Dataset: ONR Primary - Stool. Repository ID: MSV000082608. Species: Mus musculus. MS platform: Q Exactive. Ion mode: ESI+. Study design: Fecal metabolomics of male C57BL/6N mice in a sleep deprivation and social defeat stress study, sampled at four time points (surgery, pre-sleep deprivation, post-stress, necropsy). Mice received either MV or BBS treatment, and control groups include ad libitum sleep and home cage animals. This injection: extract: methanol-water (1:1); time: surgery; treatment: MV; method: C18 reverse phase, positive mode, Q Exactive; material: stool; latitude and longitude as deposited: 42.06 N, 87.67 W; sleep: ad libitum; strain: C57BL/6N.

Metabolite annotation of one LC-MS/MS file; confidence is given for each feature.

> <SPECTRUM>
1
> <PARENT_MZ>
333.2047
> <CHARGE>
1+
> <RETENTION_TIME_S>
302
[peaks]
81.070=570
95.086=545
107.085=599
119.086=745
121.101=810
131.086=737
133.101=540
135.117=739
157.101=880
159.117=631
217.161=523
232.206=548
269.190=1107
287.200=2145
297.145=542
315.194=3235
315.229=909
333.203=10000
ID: No confident match or formula.

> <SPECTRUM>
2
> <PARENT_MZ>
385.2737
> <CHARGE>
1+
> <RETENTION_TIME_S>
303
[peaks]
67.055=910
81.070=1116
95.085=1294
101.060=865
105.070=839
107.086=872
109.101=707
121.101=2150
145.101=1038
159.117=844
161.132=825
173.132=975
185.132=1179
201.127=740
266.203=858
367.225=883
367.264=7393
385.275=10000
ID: Ion formula C25H37O3+; adduct and structure open. Likely class: Steroids and steroid derivatives. (p = 1.00).
Fragment ions: 67.055 C5H7+; 81.070 C6H9+; 95.085 C7H11+; 101.060 C5H9O2+; 105.070 C8H9+; 107.086 C8H11+; 109.101 C8H13+; 121.101 C9H13+; 145.101 C11H13+; 159.117 C12H15+; 161.132 C12H17+; 173.132 C13H17+; 185.132 C14H17+; 201.127 C14H17O+ (loss of C11H20O2); 266.203 C20H26+•; 367.264 C25H35O2+ (loss of H2O); 385.275 precursor

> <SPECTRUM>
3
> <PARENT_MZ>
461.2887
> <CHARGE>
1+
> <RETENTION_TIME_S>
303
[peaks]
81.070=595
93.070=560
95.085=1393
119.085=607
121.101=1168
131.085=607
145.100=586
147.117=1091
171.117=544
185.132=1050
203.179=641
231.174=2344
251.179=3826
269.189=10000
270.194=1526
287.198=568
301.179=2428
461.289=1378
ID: Ion formula C27H41O6+; adduct and structure open. Likely class: Steroids and steroid derivatives. (p = 0.93).
Fragment ions: 81.070 C6H9+; 93.070 C7H9+; 95.085 C7H11+; 119.085 C9H11+; 121.101 C9H13+; 131.085 C10H11+; 145.100 C11H13+; 147.117 C11H15+; 171.117 C13H15+; 185.132 C14H17+; 203.179 C15H23+; 231.174 C16H23O+; 251.179 C19H23+; 269.189 C19H25O+ (loss of C8H16O5); 301.179 C19H25O3+ (loss of C8H16O3); 461.289 precursor

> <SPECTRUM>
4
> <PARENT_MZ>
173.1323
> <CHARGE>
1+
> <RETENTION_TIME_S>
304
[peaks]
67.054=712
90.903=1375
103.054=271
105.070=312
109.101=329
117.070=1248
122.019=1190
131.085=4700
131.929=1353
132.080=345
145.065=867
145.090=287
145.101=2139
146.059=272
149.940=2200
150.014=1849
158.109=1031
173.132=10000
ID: Ion formula C13H17+; adduct and structure open. (p = 1.00).
Candidates, with the chance of each: 1,4,4-trimethyl-2,3-dihydronaphthalen-1-ol, CC1(C)CCC(C)(O)c2ccccc21 as [M+H-H2O]+ 0.09; 1,1,6-Trimethyl-1,2-dihydronaphthalene, Cc1ccc2c(c1)C=CCC2(C)C as [M+H]+ 0.06; 2-(5,6,7,8-tetrahydronaphthalen-2-yl)propan-2-ol, CC(C)(O)c1ccc2c(c1)CCCC2 as [M+H-H2O]+ 0.05; other 0.80
Fragment ions: 67.054 C5H7+ (loss of C8H10); 103.054 C8H7+ (loss of C5H10); 105.070 C8H9+ (loss of C5H8); 109.101 C8H13+ (loss of C5H4); 117.070 C9H9+ (loss of C4H8); 131.085 C10H11+ (loss of C3H6); 145.101 C11H13+ (loss of C2H4); 158.109 C12H14+•; 173.132 precursor

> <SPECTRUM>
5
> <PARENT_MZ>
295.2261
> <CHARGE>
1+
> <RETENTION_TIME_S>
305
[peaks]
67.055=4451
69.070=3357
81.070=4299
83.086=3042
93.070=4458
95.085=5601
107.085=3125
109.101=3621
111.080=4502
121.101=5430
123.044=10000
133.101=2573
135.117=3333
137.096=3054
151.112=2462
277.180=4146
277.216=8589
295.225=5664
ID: Likely formula C18H30O3 ([M+H]+, ion C18H31O3+). (p = 0.94).
Fragment ions: 67.055 C5H7+; 69.070 C5H9+; 81.070 C6H9+; 83.086 C6H11+; 93.070 C7H9+; 95.085 C7H11+; 107.085 C8H11+ (loss of C10H20O3); 109.101 C8H13+ (loss of C10H18O3); 111.080 C7H11O+ (loss of C11H20O2); 121.101 C9H13+ (loss of C9H18O3); 123.044 C7H7O2+ (loss of C11H24O); 133.101 C10H13+ (loss of C8H18O3); 135.117 C10H15+ (loss of C8H16O3); 137.096 C9H13O+ (loss of C9H18O2); 151.112 C10H15O+ (loss of C8H16O2); 277.216 C18H29O2+ (loss of H2O); 295.225 precursor
